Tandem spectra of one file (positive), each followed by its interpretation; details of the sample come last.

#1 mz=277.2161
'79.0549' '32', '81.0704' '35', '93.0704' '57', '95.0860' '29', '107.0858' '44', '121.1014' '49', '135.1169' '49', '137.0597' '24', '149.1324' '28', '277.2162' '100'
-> The ion is C18H29O2+. (p = 1.00). Elutes at 303 s.
Assigned peaks: 79.0549 C6H7+ | 81.0704 C6H9+ | 93.0704 C7H9+ | 95.0860 C7H11+ | 107.0858 C8H11+ | 121.1014 C9H13+ | 135.1169 C10H15+ | 137.0597 C8H9O2+ | 149.1324 C11H17+ | 277.2162 precursor

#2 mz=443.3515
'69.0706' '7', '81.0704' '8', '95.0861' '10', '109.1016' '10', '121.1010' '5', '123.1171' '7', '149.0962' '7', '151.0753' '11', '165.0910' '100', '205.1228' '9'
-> The ion is C29H47O3+. Likely class: Prenol lipids. (p = 1.00). Elutes at 307 s.
Assigned peaks: 69.0706 C5H9+ | 81.0704 C6H9+ | 95.0861 C7H11+ | 109.1016 C8H13+ | 121.1010 C9H13+ | 123.1171 C9H15+ | 149.0962 C10H13O+ | 151.0753 C9H11O2+ | 165.0910 C10H13O2+ | 205.1228 C13H17O2+

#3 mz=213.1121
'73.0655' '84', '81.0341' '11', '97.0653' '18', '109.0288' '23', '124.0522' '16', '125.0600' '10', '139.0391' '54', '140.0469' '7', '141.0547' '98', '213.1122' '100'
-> The ion is C11H17O4+. (p = 0.99). Elutes at 315 s.
Assigned peaks: 73.0655 C4H9O+ | 81.0341 C5H5O+ | 97.0653 C6H9O+ | 109.0288 C6H5O2+ | 124.0522 C7H8O2+• | 125.0600 C7H9O2+ (C4H8O2 lost) | 139.0391 C7H7O3+ (C4H10O lost) | 141.0547 C7H9O3+ (C4H8O lost) | 213.1122 precursor

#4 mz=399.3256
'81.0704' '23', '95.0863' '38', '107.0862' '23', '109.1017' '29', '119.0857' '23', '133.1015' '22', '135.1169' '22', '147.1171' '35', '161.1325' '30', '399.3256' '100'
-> C27H43O2+; most likely C27H46O4 as [M+H-2H2O]+. No structure assigned. Likely class: Steroids and steroid derivatives. (p = 0.72). Elutes at 321 s.
Possible structures (probability): 21% 3beta,7beta-Dihydroxy-5beta-cholestan-26-oic acid, CC(CCCC(C)C1CCC2C3C(O)CC4CC(O)CCC4(C)C3CCC12C)C(=O)O as [M+H-2H2O]+ | 20% 3-hydroxy-5-cholestenoic acid, CC(CCCC(C)C1CCC2C3CC=C4CC(O)CCC4(C)C3CCC12C)C(=O)O as [M+H-H2O]+ | 59% none of these
Assigned peaks: 81.0704 C6H9+ | 95.0863 C7H11+ | 107.0862 C8H11+ | 109.1017 C8H13+ | 119.0857 C9H11+ | 133.1015 C10H13+ | 135.1169 C10H15+ | 147.1171 C11H15+ | 161.1325 C12H17+ | 399.3256 precursor

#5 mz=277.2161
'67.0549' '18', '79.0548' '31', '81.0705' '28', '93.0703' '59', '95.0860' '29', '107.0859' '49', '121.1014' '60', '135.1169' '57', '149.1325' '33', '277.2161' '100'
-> The ion is C18H29O2+. (p = 1.00). Elutes at 322 s.
Assigned peaks: 67.0549 C5H7+ | 79.0548 C6H7+ | 81.0705 C6H9+ | 93.0703 C7H9+ | 95.0860 C7H11+ | 107.0859 C8H11+ | 121.1014 C9H13+ | 135.1169 C10H15+ | 149.1325 C11H17+ | 277.2161 precursor

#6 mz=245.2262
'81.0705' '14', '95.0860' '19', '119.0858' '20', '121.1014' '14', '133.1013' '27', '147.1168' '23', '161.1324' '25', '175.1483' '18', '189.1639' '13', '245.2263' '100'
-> The ion is C18H29+. (p = 1.00). Elutes at 327 s.
Assigned peaks: 81.0705 C6H9+ | 95.0860 C7H11+ | 119.0858 C9H11+ | 121.1014 C9H13+ | 133.1013 C10H13+ | 147.1168 C11H15+ (C7H14 lost) | 161.1324 C12H17+ (C6H12 lost) | 175.1483 C13H19+ (C5H10 lost) | 189.1639 C14H21+ (C4H8 lost) | 245.2263 precursor

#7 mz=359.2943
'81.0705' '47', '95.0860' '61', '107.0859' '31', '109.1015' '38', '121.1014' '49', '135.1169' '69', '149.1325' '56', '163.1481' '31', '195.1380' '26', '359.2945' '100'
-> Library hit: Lithocholic acid; C24H40O3; [M+H-H2O]+; CC(CCC(=O)O)C1CCC2C3CCC4CC(O)CCC4(C)C3CCC12C. Elutes at 334 s.
Assigned peaks: 81.0705 C6H9+ | 95.0860 C7H11+ | 107.0859 C8H11+ | 109.1015 C8H13+ | 121.1014 C9H13+ | 135.1169 C10H15+ | 149.1325 C11H17+ | 163.1481 C12H19+ | 195.1380 C12H19O2+ | 359.2945 precursor

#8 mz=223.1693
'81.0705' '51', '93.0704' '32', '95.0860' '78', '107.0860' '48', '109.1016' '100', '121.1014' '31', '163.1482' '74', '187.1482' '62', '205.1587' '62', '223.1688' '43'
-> The ion is C14H23O2+. (p = 1.00). Elutes at 336 s.
Assigned peaks: 81.0705 C6H9+ | 93.0704 C7H9+ | 95.0860 C7H11+ | 107.0860 C8H11+ | 109.1016 C8H13+ | 121.1014 C9H13+ | 163.1482 C12H19+ (C2H4O2 lost) | 187.1482 C14H19+ (2 H2O lost) | 205.1587 C14H21O+ (H2O lost) | 223.1688 precursor

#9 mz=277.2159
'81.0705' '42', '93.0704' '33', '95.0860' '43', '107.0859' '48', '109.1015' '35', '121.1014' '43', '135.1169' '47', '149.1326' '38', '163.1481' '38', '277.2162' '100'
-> The ion is C18H29O2+. (p = 1.00). Elutes at 338 s.
Assigned peaks: 81.0705 C6H9+ | 93.0704 C7H9+ | 95.0860 C7H11+ | 107.0859 C8H11+ | 109.1015 C8H13+ | 121.1014 C9H13+ | 135.1169 C10H15+ | 149.1326 C11H17+ | 163.1481 C12H19+ | 277.2162 precursor

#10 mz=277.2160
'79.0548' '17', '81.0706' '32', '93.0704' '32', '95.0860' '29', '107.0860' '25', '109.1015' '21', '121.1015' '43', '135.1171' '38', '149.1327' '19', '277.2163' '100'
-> The ion is C18H29O2+. (p = 1.00). Elutes at 354 s.
Assigned peaks: 79.0548 C6H7+ | 81.0706 C6H9+ | 93.0704 C7H9+ | 95.0860 C7H11+ | 107.0860 C8H11+ | 109.1015 C8H13+ | 121.1015 C9H13+ | 135.1171 C10H15+ | 149.1327 C11H17+ | 277.2163 precursor

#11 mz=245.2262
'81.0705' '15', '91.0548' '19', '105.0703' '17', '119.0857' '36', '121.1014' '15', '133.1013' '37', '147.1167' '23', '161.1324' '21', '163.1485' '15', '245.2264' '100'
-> The ion is C18H29+. (p = 1.00). Elutes at 358 s.
Assigned peaks: 81.0705 C6H9+ | 91.0548 C7H7+ | 105.0703 C8H9+ | 119.0857 C9H11+ | 121.1014 C9H13+ | 133.1013 C10H13+ | 147.1167 C11H15+ (C7H14 lost) | 161.1324 C12H17+ (C6H12 lost) | 163.1485 C12H19+ (C6H10 lost) | 245.2264 precursor

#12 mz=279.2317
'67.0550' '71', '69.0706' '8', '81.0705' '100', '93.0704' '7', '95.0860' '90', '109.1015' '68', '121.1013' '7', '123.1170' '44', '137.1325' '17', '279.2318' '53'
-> The ion is C18H31O2+. Likely class: Fatty Acyls. (p = 1.00). Elutes at 370 s.
Assigned peaks: 67.0550 C5H7+ | 69.0706 C5H9+ | 81.0705 C6H9+ | 93.0704 C7H9+ | 95.0860 C7H11+ | 109.1015 C8H13+ | 121.1013 C9H13+ | 123.1170 C9H15+ | 137.1325 C10H17+ | 279.2318 precursor

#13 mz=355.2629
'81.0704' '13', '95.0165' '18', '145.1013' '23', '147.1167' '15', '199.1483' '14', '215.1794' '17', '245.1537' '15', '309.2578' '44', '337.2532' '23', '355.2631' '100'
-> The ion is C24H35O2+. (p = 1.00). Elutes at 389 s.
Assigned peaks: 81.0704 C6H9+ | 145.1013 C11H13+ | 147.1167 C11H15+ | 199.1483 C15H19+ | 215.1794 C16H23+ | 245.1537 C16H21O2+ | 309.2578 C23H33+ (CH2O2 lost) | 337.2532 C24H33O+ (H2O lost) | 355.2631 precursor

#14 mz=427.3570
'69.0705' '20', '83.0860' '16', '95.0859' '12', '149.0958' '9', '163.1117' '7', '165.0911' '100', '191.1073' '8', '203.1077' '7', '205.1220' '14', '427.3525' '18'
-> The ion is C29H47O2+. Likely class: Prenol lipids. (p = 0.99). Elutes at 408 s.
Assigned peaks: 69.0705 C5H9+ | 83.0860 C6H11+ | 95.0859 C7H11+ | 149.0958 C10H13O+ | 163.1117 C11H15O+ | 165.0911 C10H13O2+ | 191.1073 C12H15O2+ | 203.1077 C13H15O2+ | 205.1220 C13H17O2+

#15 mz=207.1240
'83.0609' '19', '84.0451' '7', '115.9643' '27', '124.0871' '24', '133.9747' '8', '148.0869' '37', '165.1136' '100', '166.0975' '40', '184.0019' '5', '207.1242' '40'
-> The ion is C10H15N4O+. (p = 0.95). Elutes at 456 s.
Assigned peaks: 83.0609 C4H7N2+ | 84.0451 C4H6NO+ | 124.0871 C6H10N3+ (C4H5NO lost) | 148.0869 C8H10N3+ (C2H5NO lost) | 165.1136 C8H13N4+ (C2H2O lost) | 166.0975 C8H12N3O+ (C2H3N lost) | 207.1242 precursor

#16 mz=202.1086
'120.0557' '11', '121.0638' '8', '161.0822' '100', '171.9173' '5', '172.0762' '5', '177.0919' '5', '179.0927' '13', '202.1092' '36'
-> The ion is C10H12N5+. (p = 1.00). Elutes at 465 s.
Assigned peaks: 120.0557 C6H6N3+ (C4H6N2 lost) | 161.0822 C8H9N4+ (C2H3N lost) | 202.1092 precursor

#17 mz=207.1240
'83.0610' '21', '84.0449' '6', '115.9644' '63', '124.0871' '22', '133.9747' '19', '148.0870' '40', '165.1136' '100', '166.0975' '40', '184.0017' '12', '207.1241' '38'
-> The ion is C10H15N4O+. (p = 0.95). Elutes at 471 s.
Assigned peaks: 83.0610 C4H7N2+ | 84.0449 C4H6NO+ | 124.0871 C6H10N3+ (C4H5NO lost) | 148.0870 C8H10N3+ (C2H5NO lost) | 165.1136 C8H13N4+ (C2H2O lost) | 166.0975 C8H12N3O+ (C2H3N lost) | 207.1241 precursor

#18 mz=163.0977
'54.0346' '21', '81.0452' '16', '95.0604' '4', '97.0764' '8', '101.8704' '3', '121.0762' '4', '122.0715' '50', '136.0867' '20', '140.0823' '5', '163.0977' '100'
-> The ion is C8H11N4+. (p = 1.00). Elutes at 477 s.
Assigned peaks: 54.0346 C3H4N+ | 81.0452 C4H5N2+ (C4H6N2 lost) | 95.0604 C5H7N2+ (C3H4N2 lost) | 97.0764 C5H9N2+ (C3H2N2 lost) | 121.0762 C7H9N2+ (CH2N2 lost) | 122.0715 C6H8N3+ (C2H3N lost) | 136.0867 C7H10N3+ (HCN lost) | 163.0977 precursor

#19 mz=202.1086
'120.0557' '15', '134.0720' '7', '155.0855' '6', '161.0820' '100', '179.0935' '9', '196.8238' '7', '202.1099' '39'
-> The ion is C10H12N5+. (p = 1.00). Elutes at 485 s.
Assigned peaks: 120.0557 C6H6N3+ (C4H6N2 lost) | 134.0720 C7H8N3+ (C3H4N2 lost) | 161.0820 C8H9N4+ (C2H3N lost) | 202.1099 precursor

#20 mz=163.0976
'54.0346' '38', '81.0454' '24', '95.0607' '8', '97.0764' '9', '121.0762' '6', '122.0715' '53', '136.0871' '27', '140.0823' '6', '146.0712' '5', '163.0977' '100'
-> The ion is C8H11N4+. (p = 1.00). Elutes at 493 s.
Assigned peaks: 54.0346 C3H4N+ | 81.0454 C4H5N2+ (C4H6N2 lost) | 95.0607 C5H7N2+ (C3H4N2 lost) | 97.0764 C5H9N2+ (C3H2N2 lost) | 121.0762 C7H9N2+ (CH2N2 lost) | 122.0715 C6H8N3+ (C2H3N lost) | 136.0871 C7H10N3+ (HCN lost) | 146.0712 C8H8N3+ (NH3 lost) | 163.0977 precursor

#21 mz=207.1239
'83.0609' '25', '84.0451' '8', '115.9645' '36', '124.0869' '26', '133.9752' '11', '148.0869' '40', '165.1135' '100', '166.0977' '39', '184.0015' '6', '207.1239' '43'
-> The ion is C10H15N4O+. (p = 0.95). Elutes at 502 s.
Assigned peaks: 83.0609 C4H7N2+ | 84.0451 C4H6NO+ | 124.0869 C6H10N3+ (C4H5NO lost) | 148.0869 C8H10N3+ (C2H5NO lost) | 165.1135 C8H13N4+ (C2H2O lost) | 166.0977 C8H12N3O+ (C2H3N lost) | 207.1239 precursor

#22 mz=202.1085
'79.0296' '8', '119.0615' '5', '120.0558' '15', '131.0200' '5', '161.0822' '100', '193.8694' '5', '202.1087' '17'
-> The ion is C10H12N5+. (p = 0.99). Elutes at 516 s.
Assigned peaks: 79.0296 C4H3N2+ | 119.0615 C7H7N2+ (C3H5N3 lost) | 120.0558 C6H6N3+ (C4H6N2 lost) | 161.0822 C8H9N4+ (C2H3N lost) | 202.1087 precursor

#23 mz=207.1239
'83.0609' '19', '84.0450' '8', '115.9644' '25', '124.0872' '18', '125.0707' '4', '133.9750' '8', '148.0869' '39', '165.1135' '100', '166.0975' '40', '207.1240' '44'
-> The ion is C10H15N4O+. (p = 0.95). Elutes at 517 s.
Assigned peaks: 83.0609 C4H7N2+ | 84.0450 C4H6NO+ | 124.0872 C6H10N3+ (C4H5NO lost) | 125.0707 C6H9N2O+ (C4H6N2 lost) | 148.0869 C8H10N3+ (C2H5NO lost) | 165.1135 C8H13N4+ (C2H2O lost) | 166.0975 C8H12N3O+ (C2H3N lost) | 207.1240 precursor

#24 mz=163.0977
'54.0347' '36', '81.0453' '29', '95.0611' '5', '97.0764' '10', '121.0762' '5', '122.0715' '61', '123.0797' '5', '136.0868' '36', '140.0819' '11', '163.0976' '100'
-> The ion is C8H11N4+. (p = 1.00). Elutes at 527 s.
Assigned peaks: 54.0347 C3H4N+ | 81.0453 C4H5N2+ (C4H6N2 lost) | 95.0611 C5H7N2+ (C3H4N2 lost) | 97.0764 C5H9N2+ (C3H2N2 lost) | 121.0762 C7H9N2+ (CH2N2 lost) | 122.0715 C6H8N3+ (C2H3N lost) | 136.0868 C7H10N3+ (HCN lost) | 163.0976 precursor

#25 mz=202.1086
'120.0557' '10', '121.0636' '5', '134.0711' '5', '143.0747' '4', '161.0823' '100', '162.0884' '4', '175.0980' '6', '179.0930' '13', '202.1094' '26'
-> The ion is C10H12N5+. (p = 0.99). Elutes at 531 s.
Assigned peaks: 120.0557 C6H6N3+ (C4H6N2 lost) | 134.0711 C7H8N3+ (C3H4N2 lost) | 161.0823 C8H9N4+ (C2H3N lost) | 175.0980 C9H11N4+ (HCN lost) | 202.1094 precursor

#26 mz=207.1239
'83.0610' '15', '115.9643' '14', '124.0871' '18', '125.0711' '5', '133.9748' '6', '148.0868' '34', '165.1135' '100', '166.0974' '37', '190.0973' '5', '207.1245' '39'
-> The ion is C10H15N4O+. (p = 1.00). Elutes at 532 s.
Assigned peaks: 83.0610 C4H7N2+ | 124.0871 C6H10N3+ (C4H5NO lost) | 125.0711 C6H9N2O+ (C4H6N2 lost) | 148.0868 C8H10N3+ (C2H5NO lost) | 165.1135 C8H13N4+ (C2H2O lost) | 166.0974 C8H12N3O+ (C2H3N lost) | 190.0973 C10H12N3O+ (NH3 lost) | 207.1245 precursor

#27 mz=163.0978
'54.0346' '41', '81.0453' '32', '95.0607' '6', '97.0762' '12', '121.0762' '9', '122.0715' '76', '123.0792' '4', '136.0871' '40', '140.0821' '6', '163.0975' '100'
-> The ion is C8H11N4+. (p = 1.00). Elutes at 544 s.
Assigned peaks: 54.0346 C3H4N+ | 81.0453 C4H5N2+ (C4H6N2 lost) | 95.0607 C5H7N2+ (C3H4N2 lost) | 97.0762 C5H9N2+ (C3H2N2 lost) | 121.0762 C7H9N2+ (CH2N2 lost) | 122.0715 C6H8N3+ (C2H3N lost) | 136.0871 C7H10N3+ (HCN lost) | 163.0975 precursor

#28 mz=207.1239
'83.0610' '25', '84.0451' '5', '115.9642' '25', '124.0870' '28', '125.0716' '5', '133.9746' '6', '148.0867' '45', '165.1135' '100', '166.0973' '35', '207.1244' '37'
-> The ion is C10H15N4O+. (p = 0.95). Elutes at 547 s.
Assigned peaks: 83.0610 C4H7N2+ | 84.0451 C4H6NO+ | 124.0870 C6H10N3+ (C4H5NO lost) | 125.0716 C6H9N2O+ (C4H6N2 lost) | 148.0867 C8H10N3+ (C2H5NO lost) | 165.1135 C8H13N4+ (C2H2O lost) | 166.0973 C8H12N3O+ (C2H3N lost) | 207.1244 precursor

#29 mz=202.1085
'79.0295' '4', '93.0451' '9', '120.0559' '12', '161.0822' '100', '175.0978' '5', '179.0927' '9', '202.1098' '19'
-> The ion is C10H12N5+. (p = 0.99). Elutes at 548 s.
Assigned peaks: 93.0451 C5H5N2+ | 120.0559 C6H6N3+ (C4H6N2 lost) | 161.0822 C8H9N4+ (C2H3N lost) | 175.0978 C9H11N4+ (HCN lost) | 202.1098 precursor

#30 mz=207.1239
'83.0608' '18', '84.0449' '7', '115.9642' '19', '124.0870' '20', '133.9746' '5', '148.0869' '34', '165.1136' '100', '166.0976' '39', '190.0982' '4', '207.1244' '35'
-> The ion is C10H15N4O+. (p = 0.95). Elutes at 562 s.
Assigned peaks: 83.0608 C4H7N2+ | 84.0449 C4H6NO+ | 124.0870 C6H10N3+ (C4H5NO lost) | 148.0869 C8H10N3+ (C2H5NO lost) | 165.1136 C8H13N4+ (C2H2O lost) | 166.0976 C8H12N3O+ (C2H3N lost) | 207.1244 precursor

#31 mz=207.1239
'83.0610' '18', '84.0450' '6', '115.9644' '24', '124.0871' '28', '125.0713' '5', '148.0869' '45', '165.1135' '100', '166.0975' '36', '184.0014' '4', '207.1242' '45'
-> The ion is C10H15N4O+. (p = 1.00). Elutes at 577 s.
Assigned peaks: 83.0610 C4H7N2+ | 84.0450 C4H6NO+ | 124.0871 C6H10N3+ (C4H5NO lost) | 125.0713 C6H9N2O+ (C4H6N2 lost) | 148.0869 C8H10N3+ (C2H5NO lost) | 165.1135 C8H13N4+ (C2H2O lost) | 166.0975 C8H12N3O+ (C2H3N lost) | 207.1242 precursor

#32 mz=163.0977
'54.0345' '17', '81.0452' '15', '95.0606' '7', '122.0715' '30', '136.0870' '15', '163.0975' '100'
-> The ion is C8H11N4+. (p = 1.00). Elutes at 583 s.
Assigned peaks: 54.0345 C3H4N+ | 81.0452 C4H5N2+ (C4H6N2 lost) | 95.0606 C5H7N2+ (C3H4N2 lost) | 122.0715 C6H8N3+ (C2H3N lost) | 136.0870 C7H10N3+ (HCN lost) | 163.0975 precursor

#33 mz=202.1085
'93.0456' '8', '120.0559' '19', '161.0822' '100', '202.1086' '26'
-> The ion is C10H12N5+. (p = 1.00). Elutes at 583 s.
Assigned peaks: 93.0456 C5H5N2+ | 120.0559 C6H6N3+ (C4H6N2 lost) | 161.0822 C8H9N4+ (C2H3N lost) | 202.1086 precursor

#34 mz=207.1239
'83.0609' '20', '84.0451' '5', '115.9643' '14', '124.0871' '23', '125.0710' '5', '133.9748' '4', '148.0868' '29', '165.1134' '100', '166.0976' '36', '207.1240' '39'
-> The ion is C10H15N4O+. (p = 0.95). Elutes at 593 s.
Assigned peaks: 83.0609 C4H7N2+ | 84.0451 C4H6NO+ | 124.0871 C6H10N3+ (C4H5NO lost) | 125.0710 C6H9N2O+ (C4H6N2 lost) | 148.0868 C8H10N3+ (C2H5NO lost) | 165.1134 C8H13N4+ (C2H2O lost) | 166.0976 C8H12N3O+ (C2H3N lost) | 207.1240 precursor

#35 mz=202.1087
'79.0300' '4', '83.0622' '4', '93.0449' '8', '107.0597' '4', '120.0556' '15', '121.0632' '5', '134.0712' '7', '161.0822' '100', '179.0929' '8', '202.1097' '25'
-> The ion is C10H12N5+. (p = 0.99). Elutes at 599 s.
Assigned peaks: 79.0300 C4H3N2+ | 93.0449 C5H5N2+ | 107.0597 C6H7N2+ (C4H5N3 lost) | 120.0556 C6H6N3+ (C4H6N2 lost) | 134.0712 C7H8N3+ (C3H4N2 lost) | 161.0822 C8H9N4+ (C2H3N lost) | 202.1097 precursor

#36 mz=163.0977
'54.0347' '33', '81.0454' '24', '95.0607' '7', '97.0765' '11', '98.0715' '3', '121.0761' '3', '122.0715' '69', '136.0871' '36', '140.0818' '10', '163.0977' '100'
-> The ion is C8H11N4+. (p = 1.00). Elutes at 600 s.
Assigned peaks: 54.0347 C3H4N+ | 81.0454 C4H5N2+ (C4H6N2 lost) | 95.0607 C5H7N2+ (C3H4N2 lost) | 97.0765 C5H9N2+ (C3H2N2 lost) | 98.0715 C4H8N3+ (C4H3N lost) | 121.0761 C7H9N2+ (CH2N2 lost) | 122.0715 C6H8N3+ (C2H3N lost) | 136.0871 C7H10N3+ (HCN lost) | 163.0977 precursor

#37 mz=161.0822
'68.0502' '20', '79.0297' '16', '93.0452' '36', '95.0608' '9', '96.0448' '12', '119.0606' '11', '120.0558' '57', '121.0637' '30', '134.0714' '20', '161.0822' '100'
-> The ion is C8H9N4+. (p = 1.00). Elutes at 602 s.
Assigned peaks: 68.0502 C4H6N+ (C4H3N3 lost) | 79.0297 C4H3N2+ (C4H6N2 lost) | 93.0452 C5H5N2+ (C3H4N2 lost) | 95.0608 C5H7N2+ (C3H2N2 lost) | 119.0606 C7H7N2+ (CH2N2 lost) | 120.0558 C6H6N3+ (C2H3N lost) | 121.0637 C6H7N3+• | 134.0714 C7H8N3+ (HCN lost) | 161.0822 precursor

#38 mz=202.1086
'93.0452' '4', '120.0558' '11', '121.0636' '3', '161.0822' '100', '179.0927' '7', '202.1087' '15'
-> The ion is C10H12N5+. (p = 0.99). Elutes at 614 s.
Assigned peaks: 120.0558 C6H6N3+ (C4H6N2 lost) | 161.0822 C8H9N4+ (C2H3N lost) | 202.1087 precursor

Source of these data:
Sample origin: Homo sapiens
MS platform: Q Exactive
Sample: material: feces; clinical group: rheumatoid arthritis; time: visit T1; extract: methanol-water (1:1); treatment: anti-inflammatory diet; method: C18 reverse phase, ESI positive, Q Exactive
Study: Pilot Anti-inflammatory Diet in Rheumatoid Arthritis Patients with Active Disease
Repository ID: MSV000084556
